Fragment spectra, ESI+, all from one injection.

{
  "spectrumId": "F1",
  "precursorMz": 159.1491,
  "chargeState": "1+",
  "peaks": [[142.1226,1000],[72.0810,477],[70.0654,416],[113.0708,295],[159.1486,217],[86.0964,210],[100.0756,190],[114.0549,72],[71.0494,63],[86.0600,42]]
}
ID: Ion C8H19N2O+, likely [M+H]+ of C8H18N2O; structure open. Elutes at 0.4 min.
Fragment ions: 159.1486 precursor; 142.1226 C8H16NO+ (loss of NH3); 100.0756 C5H10NO+ (loss of C3H9N); 86.0964 C5H12N+ (loss of C3H7NO); 86.0600 C4H8NO+ (loss of C4H11N); 72.0810 C4H10N+ (loss of C4H9NO); 71.0494 C4H7O+ (loss of C4H12N2); 70.0654 C4H8N+ (loss of C4H11NO)
Possible structures for C8H18N2O [M+H]+ (probability): CCC=C(O)NCCCCN (in silico): 0.12; not listed: 0.88

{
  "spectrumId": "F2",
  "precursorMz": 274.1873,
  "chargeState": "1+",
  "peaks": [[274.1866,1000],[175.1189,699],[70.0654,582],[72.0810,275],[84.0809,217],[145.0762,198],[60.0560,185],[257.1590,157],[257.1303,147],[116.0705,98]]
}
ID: Ion C11H24N5O3+, likely [M+H]+ of C11H23N5O3; structure open. Likely class: Carboxylic acids and derivatives. Elutes at 0.4 min.
Fragment ions: 274.1866 precursor; 175.1189 C6H15N4O2+ (loss of C5H9NO); 145.0762 C9H9N2+; 116.0705 C5H10NO2+; 84.0809 C5H10N+; 72.0810 C4H10N+; 70.0654 C4H8N+

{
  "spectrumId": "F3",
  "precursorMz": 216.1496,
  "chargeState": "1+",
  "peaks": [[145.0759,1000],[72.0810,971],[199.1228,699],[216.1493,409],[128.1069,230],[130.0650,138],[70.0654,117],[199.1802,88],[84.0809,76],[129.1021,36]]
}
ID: Composition C13H18N3+; not identified further. Elutes at 0.4 min.
Fragment ions: 216.1493 precursor; 199.1228 C13H15N2+ (loss of NH3); 145.0759 C9H9N2+ (loss of C4H9N); 130.0650 C9H8N+ (loss of C4H10N2); 84.0809 C5H10N+; 72.0810 C4H10N+; 70.0654 C4H8N+

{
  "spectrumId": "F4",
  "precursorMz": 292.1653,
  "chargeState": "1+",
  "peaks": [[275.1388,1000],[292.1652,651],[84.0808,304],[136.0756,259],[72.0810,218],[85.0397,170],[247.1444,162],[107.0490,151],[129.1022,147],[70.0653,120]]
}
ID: Composition C15H22N3O3+; not identified further. Elutes at 0.4 min.
Fragment ions: 292.1652 precursor; 275.1388 C15H19N2O3+ (loss of NH3); 247.1444 C14H19N2O2+ (loss of CH3NO); 136.0756 C8H10NO+; 129.1022 C6H13N2O+; 107.0490 C7H7O+; 85.0397 C3H5N2O+; 84.0808 C5H10N+; 72.0810 C4H10N+; 70.0653 C4H8N+

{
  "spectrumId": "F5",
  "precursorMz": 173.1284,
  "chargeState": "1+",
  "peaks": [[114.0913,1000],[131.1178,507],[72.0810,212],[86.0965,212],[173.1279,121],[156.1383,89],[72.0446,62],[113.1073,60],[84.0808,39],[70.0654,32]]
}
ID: Putatively N-(4-acetamidobutyl)acetamide (C8H16N2O2, [M+H]+): CC(=O)NCCCCNC(C)=O. Elutes at 0.4 min.
Fragment ions: 173.1279 precursor; 131.1178 C6H15N2O+ (loss of C2H2O); 114.0913 C6H12NO+ from *CCCCNC(C)=O; 113.1073 C6H13N2+ (loss of C2H4O2); 86.0965 C5H12N+ (loss of C3H5NO2); 84.0808 C5H10N+ (loss of C3H7NO2); 72.0810 C4H10N+; 72.0446 C3H6NO+; 70.0654 C4H8N+

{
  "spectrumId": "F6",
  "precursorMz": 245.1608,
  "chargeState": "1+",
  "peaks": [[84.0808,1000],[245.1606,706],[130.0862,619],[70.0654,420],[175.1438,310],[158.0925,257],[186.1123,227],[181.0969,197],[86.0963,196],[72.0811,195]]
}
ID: Ion C10H21N4O3+, likely [M+H]+ of C10H20N4O3; structure open. Likely class: Carboxylic acids and derivatives. Elutes at 0.5 min.
Fragment ions: 245.1606 precursor; 186.1123 C9H16NO3+ (loss of CH5N3); 181.0969 C9H13N2O2+ (loss of CH8N2O); 175.1438 C8H19N2O2+ (loss of C2H2N2O); 158.0925 C6H12N3O2+ (loss of C4H9NO); 130.0862 C6H12NO2+; 86.0963 C5H12N+; 84.0808 C5H10N+; 72.0811 C4H10N+; 70.0654 C4H8N+

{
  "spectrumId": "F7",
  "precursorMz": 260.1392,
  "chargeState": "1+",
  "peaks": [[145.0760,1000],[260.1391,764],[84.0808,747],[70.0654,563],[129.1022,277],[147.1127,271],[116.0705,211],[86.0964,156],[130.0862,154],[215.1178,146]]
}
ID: Ion C14H18N3O2+, likely [M+H]+ of C14H17N3O2; structure open. Elutes at 0.5 min.
Fragment ions: 260.1391 precursor; 215.1178 C13H15N2O+ (loss of CH3NO); 145.0760 C9H9N2+; 130.0862 C6H12NO2+; 129.1022 C6H13N2O+; 116.0705 C5H10NO2+; 86.0964 C5H12N+; 84.0808 C5H10N+; 70.0654 C4H8N+
Possible structures for C14H17N3O2 [M+H]+ (probability): 5-amino-2-(1H-indol-3-ylmethylideneamino)pentanoic acid, NCCCC(N=Cc1c[nH]c2ccccc12)C(=O)O: 0.20; NC(CCCN=Cc1c[nH]c2ccccc12)C(=O)O (in silico): 0.10; not listed: 0.70

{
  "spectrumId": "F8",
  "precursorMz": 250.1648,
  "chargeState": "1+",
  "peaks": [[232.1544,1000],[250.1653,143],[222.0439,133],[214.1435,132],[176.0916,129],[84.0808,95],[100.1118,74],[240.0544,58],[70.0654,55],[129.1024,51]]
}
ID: Ion C11H24NO5+, likely [M+H]+ of C11H23NO5; structure open. Elutes at 0.5 min.
Fragment ions: 250.1653 precursor; 232.1544 C11H22NO4+ (loss of H2O); 214.1435 C11H20NO3+ (loss of 2 H2O); 176.0916 C7H14NO4+ (loss of C4H10O); 100.1118 C6H14N+; 84.0808 C5H10N+; 70.0654 C4H8N+
Possible structures for C11H23NO5 [M+H]+ (probability): 3,4,5,6-tetrahydroxy-2-(pentylamino)hexanal, CCCCCNC(C=O)C(O)C(O)C(O)CO: 0.09; CC(C)CCNCC1OC(O)(CO)C(O)C1O: 0.04; CC(C)CCNC(C=O)C(O)C(O)C(O)CO (in silico): 0.03; not listed: 0.84

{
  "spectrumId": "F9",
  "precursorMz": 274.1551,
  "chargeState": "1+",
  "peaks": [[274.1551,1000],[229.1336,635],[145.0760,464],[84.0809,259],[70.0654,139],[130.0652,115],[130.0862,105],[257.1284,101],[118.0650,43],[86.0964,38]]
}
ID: Tentative composition C15H20N3O2+. Another ion of the same compound would help confirm this. Elutes at 0.5 min.
Fragment ions: 274.1551 precursor; 257.1284 C15H17N2O2+ (loss of NH3); 229.1336 C14H17N2O+ (loss of CH3NO); 145.0760 C9H9N2+; 130.0862 C6H12NO2+; 130.0652 C9H8N+; 118.0650 C8H8N+; 86.0964 C5H12N+; 84.0809 C5H10N+; 70.0654 C4H8N+

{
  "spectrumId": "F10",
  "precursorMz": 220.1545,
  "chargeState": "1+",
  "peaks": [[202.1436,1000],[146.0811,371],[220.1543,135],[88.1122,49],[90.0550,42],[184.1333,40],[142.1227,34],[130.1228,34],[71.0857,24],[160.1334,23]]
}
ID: Ion C10H22NO4+, likely [M+H]+ of C10H21NO4; structure open. Elutes at 0.5 min.
Fragment ions: 220.1543 precursor; 202.1436 C10H20NO3+ (loss of H2O); 146.0811 C6H12NO3+ (loss of C4H10O); 90.0550 C3H8NO2+; 88.1122 C5H14N+

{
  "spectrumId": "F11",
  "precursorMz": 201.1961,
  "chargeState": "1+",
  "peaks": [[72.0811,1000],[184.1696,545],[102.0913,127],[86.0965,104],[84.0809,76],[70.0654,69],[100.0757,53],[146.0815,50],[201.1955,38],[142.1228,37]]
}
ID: Ion C11H25N2O+, likely [M+H]+ of C11H24N2O; structure open. Elutes at 0.6 min.
Fragment ions: 201.1955 precursor; 184.1696 C11H22NO+ (loss of NH3); 102.0913 C5H12NO+ (loss of C6H13N); 100.0757 C5H10NO+; 86.0965 C5H12N+; 84.0809 C5H10N+; 72.0811 C4H10N+; 70.0654 C4H8N+
Possible structures for C11H24N2O [M+H]+ (probability): putrescine-C7:0, CCCCCCC(=O)NCCCCN (in silico): 0.11; not listed: 0.89

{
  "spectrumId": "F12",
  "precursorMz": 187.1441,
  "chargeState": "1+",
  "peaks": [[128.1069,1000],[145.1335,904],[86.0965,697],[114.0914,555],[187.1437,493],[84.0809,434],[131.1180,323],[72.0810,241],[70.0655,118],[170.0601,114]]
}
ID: Composition C9H19N2O2+; not identified further. Elutes at 0.6 min.
Fragment ions: 187.1437 precursor; 145.1335 C7H17N2O+ (loss of C2H2O); 131.1180 C6H15N2O+ (loss of C3H4O); 128.1069 C7H14NO+ (loss of C2H5NO); 114.0914 C6H12NO+ (loss of C3H7NO); 86.0965 C5H12N+; 84.0809 C5H10N+; 72.0810 C4H10N+; 70.0655 C4H8N+

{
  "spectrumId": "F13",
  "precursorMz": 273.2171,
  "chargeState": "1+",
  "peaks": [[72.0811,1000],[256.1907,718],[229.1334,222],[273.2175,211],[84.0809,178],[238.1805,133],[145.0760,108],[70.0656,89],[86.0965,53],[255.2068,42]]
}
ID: Ion C14H29N2O3+, likely [M+H]+ of C14H28N2O3; structure open. Elutes at 0.6 min.
Fragment ions: 273.2175 precursor; 256.1907 C14H26NO3+ (loss of NH3); 255.2068 C14H27N2O2+ (loss of H2O); 238.1805 C14H24NO2+ (loss of H2O + NH3); 86.0965 C5H12N+; 84.0809 C5H10N+; 72.0811 C4H10N+; 70.0656 C4H8N+
Possible structures for C14H28N2O3 [M+H]+ (probability): NCCCCNC(=O)CCCCCCCCC(=O)O (in silico): 0.18; not listed: 0.82

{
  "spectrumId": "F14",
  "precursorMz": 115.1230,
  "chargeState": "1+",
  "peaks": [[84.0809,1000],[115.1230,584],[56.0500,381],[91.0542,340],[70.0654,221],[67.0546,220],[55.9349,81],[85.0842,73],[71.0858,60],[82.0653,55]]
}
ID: Ion C6H15N2+, likely [M+H]+ of C6H14N2; structure open. Elutes at 0.6 min.
Fragment ions: 115.1230 precursor; 84.0809 C5H10N+ (loss of CH5N); 71.0858 C5H11+ (loss of CH4N2); 70.0654 C4H8N+ (loss of C2H7N); 56.0500 C3H6N+ (loss of C3H9N)

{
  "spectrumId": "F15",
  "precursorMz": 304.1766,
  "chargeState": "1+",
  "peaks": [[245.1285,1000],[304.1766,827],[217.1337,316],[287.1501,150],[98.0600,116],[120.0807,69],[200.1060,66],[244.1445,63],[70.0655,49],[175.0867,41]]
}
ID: Composition C15H22N5O2+; not identified further. Elutes at 0.6 min.
Fragment ions: 304.1766 precursor; 287.1501 C15H19N4O2+ (loss of NH3); 245.1285 C14H17N2O2+ (loss of CH5N3); 244.1445 C14H18N3O+ (loss of CH4N2O); 217.1337 C13H17N2O+ (loss of C2H5N3O); 200.1060 C13H14NO+; 175.0867 C10H11N2O+; 120.0807 C8H10N+; 98.0600 C5H8NO+; 70.0655 C4H8N+

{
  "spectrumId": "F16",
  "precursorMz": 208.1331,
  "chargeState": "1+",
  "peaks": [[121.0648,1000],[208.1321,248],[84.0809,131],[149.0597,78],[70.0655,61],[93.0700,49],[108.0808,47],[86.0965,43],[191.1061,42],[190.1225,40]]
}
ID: Level 3: related to the [M+H]+ ion of 3-hydroxypentanoyl tyramine, CCC(O)CC(=O)NCCc1ccc(O)cc1, with -CH2O (-30.0106 Da). Ion C12H18NO2+, neutral C12H17NO2. Treat the relationship as a lead only. Elutes at 0.7 min.
Fragment ions: 208.1321 precursor; 190.1225 C12H16NO+ (loss of H2O); 121.0648 C8H9O+ (loss of C4H9NO); 108.0808 C7H10N+; 93.0700 C7H9+; 70.0655 C4H8N+

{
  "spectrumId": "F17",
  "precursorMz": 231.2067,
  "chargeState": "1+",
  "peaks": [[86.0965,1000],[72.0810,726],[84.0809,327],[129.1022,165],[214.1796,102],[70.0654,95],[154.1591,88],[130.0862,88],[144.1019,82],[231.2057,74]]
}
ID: Composition C12H27N2O2+; not identified further. Elutes at 0.7 min.
Fragment ions: 231.2057 precursor; 214.1796 C12H24NO2+ (loss of NH3); 154.1591 C10H20N+ (loss of C2H7NO2); 144.1019 C7H14NO2+ (loss of C5H13N); 130.0862 C6H12NO2+; 129.1022 C6H13N2O+; 86.0965 C5H12N+; 84.0809 C5H10N+; 72.0810 C4H10N+; 70.0654 C4H8N+

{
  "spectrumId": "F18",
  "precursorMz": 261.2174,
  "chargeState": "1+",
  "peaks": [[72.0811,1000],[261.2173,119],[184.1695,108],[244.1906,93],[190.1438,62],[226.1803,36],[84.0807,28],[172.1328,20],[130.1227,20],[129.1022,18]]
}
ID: Tentative composition C13H29N2O3+. Elutes at 0.7 min.
Fragment ions: 261.2173 precursor; 244.1906 C13H26NO3+ (loss of NH3); 190.1438 C9H20NO3+ (loss of C4H9N); 184.1695 C11H22NO+ (loss of C2H7NO2); 72.0811 C4H10N+

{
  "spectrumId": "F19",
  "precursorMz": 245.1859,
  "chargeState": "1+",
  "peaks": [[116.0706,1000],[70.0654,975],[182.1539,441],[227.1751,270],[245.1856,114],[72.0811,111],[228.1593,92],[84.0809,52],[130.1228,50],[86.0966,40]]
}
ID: Level 3: related to the [M+H-H2O]+ ion of 3-hydroxylauroyl ornithine, CCCCCCCCCC(O)CC(=O)NC(CCCN)C(=O)O, with -C5H8 (-68.0626 Da). That gives C12H25N2O3+. The link is tentative. Elutes at 0.8 min.
Fragment ions: 245.1856 precursor; 228.1593 C12H22NO3+ (loss of NH3); 227.1751 C12H23N2O2+ (loss of H2O); 182.1539 C11H20NO+ (loss of CH5NO2); 130.1228 C7H16NO+; 116.0706 C5H10NO2+; 70.0654 C4H8N+

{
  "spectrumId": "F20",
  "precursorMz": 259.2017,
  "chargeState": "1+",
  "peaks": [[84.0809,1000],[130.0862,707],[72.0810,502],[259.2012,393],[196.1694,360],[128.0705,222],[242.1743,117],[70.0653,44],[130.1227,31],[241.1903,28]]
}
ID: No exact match. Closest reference: Lys-C8:0, CCCCCCCC(=O)NC(CCCCN)C(=O)O ([M+H]+ 273.2173), shifted by -14.0157 (-CH2). That gives C13H26N2O3 ([M+H]+). Probably one CH2 fewer (demethylated form or lower homolog); the site is not known. Treat the relationship as a lead only. Elutes at 0.8 min.
Fragment ions: 259.2012 precursor; 242.1743 C13H24NO3+ (loss of NH3); 241.1903 C13H25N2O2+ (loss of H2O); 196.1694 C12H22NO+ (loss of CH5NO2); 130.1227 C7H16NO+; 130.0862 C6H12NO2+; 128.0705 C6H10NO2+; 84.0809 C5H10N+; 72.0810 C4H10N+; 70.0653 C4H8N+

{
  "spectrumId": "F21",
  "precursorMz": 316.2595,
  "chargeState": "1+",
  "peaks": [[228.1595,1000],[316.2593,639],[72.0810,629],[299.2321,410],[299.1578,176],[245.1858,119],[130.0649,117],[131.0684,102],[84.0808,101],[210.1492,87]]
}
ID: Ion C16H34N3O3+, likely [M+H]+ of C16H33N3O3; structure open. Elutes at 0.8 min.
Fragment ions: 316.2593 precursor; 299.2321 C16H31N2O3+ (loss of NH3); 245.1858 C12H25N2O3+ (loss of C4H9N); 228.1595 C12H22NO3+ (loss of C4H12N2); 130.0649 C9H8N+; 84.0808 C5H10N+; 72.0810 C4H10N+
Possible structures for C16H33N3O3 [M+H]+ (probability): NCCCCNCCCNC(=O)CCCCCCCC(=O)O (in silico): 0.14; NCCCNCCCCNC(=O)CCCCCCCC(=O)O (in silico): 0.06; not listed: 0.80

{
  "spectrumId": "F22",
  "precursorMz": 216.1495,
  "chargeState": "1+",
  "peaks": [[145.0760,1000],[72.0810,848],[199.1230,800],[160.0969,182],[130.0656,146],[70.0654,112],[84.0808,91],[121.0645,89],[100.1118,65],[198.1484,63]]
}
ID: Composition C13H18N3+; not identified further. Elutes at 0.8 min.
Fragment ions: 199.1230 C13H15N2+ (loss of NH3); 145.0760 C9H9N2+ (loss of C4H9N); 130.0656 C9H8N+ (loss of C4H10N2); 100.1118 C6H14N+; 84.0808 C5H10N+; 72.0810 C4H10N+; 70.0654 C4H8N+

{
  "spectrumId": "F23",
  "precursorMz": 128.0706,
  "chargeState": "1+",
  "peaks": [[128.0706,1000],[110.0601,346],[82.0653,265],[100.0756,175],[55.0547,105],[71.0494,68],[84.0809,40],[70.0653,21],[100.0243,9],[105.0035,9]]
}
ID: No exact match. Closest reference: adipic acid, O=C(O)CCCCC(=O)O ([M+H-H2O]+ 129.0546), shifted by -0.9840 (+HN -O). Ion formula C6H10NO2+. Treat the relationship as a lead only. Possibly an in-source product of F20. Elutes at 0.8 min.
Fragment ions: 128.0706 precursor; 110.0601 C6H8NO+ (loss of H2O); 100.0756 C5H10NO+ (loss of CO); 84.0809 C5H10N+ (loss of CO2); 82.0653 C5H8N+ (loss of CH2O2); 55.0547 C4H7+ (loss of C2H3NO2)

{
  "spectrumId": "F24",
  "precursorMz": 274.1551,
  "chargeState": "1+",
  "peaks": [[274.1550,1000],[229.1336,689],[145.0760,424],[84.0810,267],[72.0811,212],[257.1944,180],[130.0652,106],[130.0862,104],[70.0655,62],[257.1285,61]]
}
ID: Best formula C15H19N3O2 as [M+H]+; not identified further. Elutes at 0.9 min.
Fragment ions: 274.1550 precursor; 257.1285 C15H17N2O2+ (loss of NH3); 229.1336 C14H17N2O+ (loss of CH3NO); 145.0760 C9H9N2+; 130.0862 C6H12NO2+; 130.0652 C9H8N+; 84.0810 C5H10N+; 72.0811 C4H10N+; 70.0655 C4H8N+

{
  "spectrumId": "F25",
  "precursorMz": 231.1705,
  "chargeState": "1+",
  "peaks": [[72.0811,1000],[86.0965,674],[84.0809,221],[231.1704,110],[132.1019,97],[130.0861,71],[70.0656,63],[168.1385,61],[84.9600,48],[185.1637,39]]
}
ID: Tentative: ValylIsoleucine (C11H22N2O3, [M+H]+), CCC(C)C(NC(=O)C(N)C(C)C)C(=O)O, or a close isomer. Elutes at 0.9 min.
Fragment ions: 231.1704 precursor; 132.1019 C6H14NO2+ (loss of C5H9NO); 86.0965 C5H12N+; 84.0809 C5H10N+; 72.0811 C4H10N+; 70.0656 C4H8N+

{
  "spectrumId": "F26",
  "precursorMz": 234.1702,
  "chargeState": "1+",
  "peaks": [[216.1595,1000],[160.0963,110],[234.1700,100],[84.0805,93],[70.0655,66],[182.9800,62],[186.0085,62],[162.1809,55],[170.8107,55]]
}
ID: Ion C11H24NO4+, likely [M+H]+ of C11H23NO4; structure open. Elutes at 1.0 min.
Fragment ions: 234.1700 precursor; 216.1595 C11H22NO3+ (loss of H2O); 160.0963 C7H14NO3+ (loss of C4H10O); 84.0805 C5H10N+; 70.0655 C4H8N+
Possible structures for C11H23NO4 [M+H]+ (probability): 3,4,5-trihydroxy-2-(pentylamino)hexanal, CCCCCNC(C=O)C(O)C(O)C(C)O: 0.16; Sinbaglustat, CCCCCN1CC(O)C(O)C(O)C1CO: 0.10; not listed: 0.74

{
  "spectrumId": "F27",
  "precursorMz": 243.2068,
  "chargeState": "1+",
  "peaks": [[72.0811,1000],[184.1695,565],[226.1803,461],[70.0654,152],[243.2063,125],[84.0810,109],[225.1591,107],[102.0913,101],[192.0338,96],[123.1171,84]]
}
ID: Composition C13H27N2O2+; not identified further. Elutes at 1.0 min.
Fragment ions: 243.2063 precursor; 226.1803 C13H24NO2+ (loss of NH3); 184.1695 C11H22NO+ (loss of C2H5NO); 123.1171 C9H15+; 102.0913 C5H12NO+; 84.0810 C5H10N+; 72.0811 C4H10N+; 70.0654 C4H8N+

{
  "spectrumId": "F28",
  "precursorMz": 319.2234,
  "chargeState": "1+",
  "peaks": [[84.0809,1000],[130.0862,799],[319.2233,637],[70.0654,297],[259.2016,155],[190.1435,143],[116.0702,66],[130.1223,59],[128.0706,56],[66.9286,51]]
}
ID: Ion C15H31N2O5+, likely [M+H]+ of C15H30N2O5; structure open. Elutes at 1.1 min.
Fragment ions: 319.2233 precursor; 259.2016 C13H27N2O3+ (loss of C2H4O2); 190.1435 C9H20NO3+; 130.1223 C7H16NO+; 130.0862 C6H12NO2+; 128.0706 C6H10NO2+; 116.0702 C5H10NO2+; 84.0809 C5H10N+; 70.0654 C4H8N+

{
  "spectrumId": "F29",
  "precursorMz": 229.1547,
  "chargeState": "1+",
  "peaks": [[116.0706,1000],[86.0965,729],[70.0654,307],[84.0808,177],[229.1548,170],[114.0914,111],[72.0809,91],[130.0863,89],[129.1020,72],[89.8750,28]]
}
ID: Ion C11H21N2O3+, likely [M+H]+ of C11H20N2O3; structure open. Elutes at 1.1 min.
Fragment ions: 229.1548 precursor; 130.0863 C6H12NO2+ (loss of C5H9NO); 129.1020 C6H13N2O+; 116.0706 C5H10NO2+; 114.0914 C6H12NO+; 86.0965 C5H12N+; 84.0808 C5H10N+; 72.0809 C4H10N+; 70.0654 C4H8N+
Possible structures for C11H20N2O3 [M+H]+ (probability): H-Ile-Pro-OH, CCC(C)C(N)C(=O)N1CCCC1C(=O)O: 0.18; Leucylproline, CC(C)CC(N)C(=O)N1CCCC1C(=O)O: 0.14; not listed: 0.68

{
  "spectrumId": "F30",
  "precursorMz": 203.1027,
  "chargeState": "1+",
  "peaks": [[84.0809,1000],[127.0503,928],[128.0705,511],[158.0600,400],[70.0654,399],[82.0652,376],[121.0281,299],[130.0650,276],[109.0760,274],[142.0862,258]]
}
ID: Composition C8H15N2O4+; not identified further. Elutes at 1.1 min.
Fragment ions: 142.0862 C7H12NO2+ (loss of CH3NO2); 128.0705 C6H10NO2+ (loss of C2H5NO2); 127.0503 C5H7N2O2+ (loss of C3H8O2); 121.0281 C7H5O2+ (loss of CH10N2O2); 109.0760 C6H9N2+ (loss of C2H6O4); 84.0809 C5H10N+; 82.0652 C5H8N+; 70.0654 C4H8N+

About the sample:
Source given for the study: environmental samples
Acquired on: Q Exactive
Method: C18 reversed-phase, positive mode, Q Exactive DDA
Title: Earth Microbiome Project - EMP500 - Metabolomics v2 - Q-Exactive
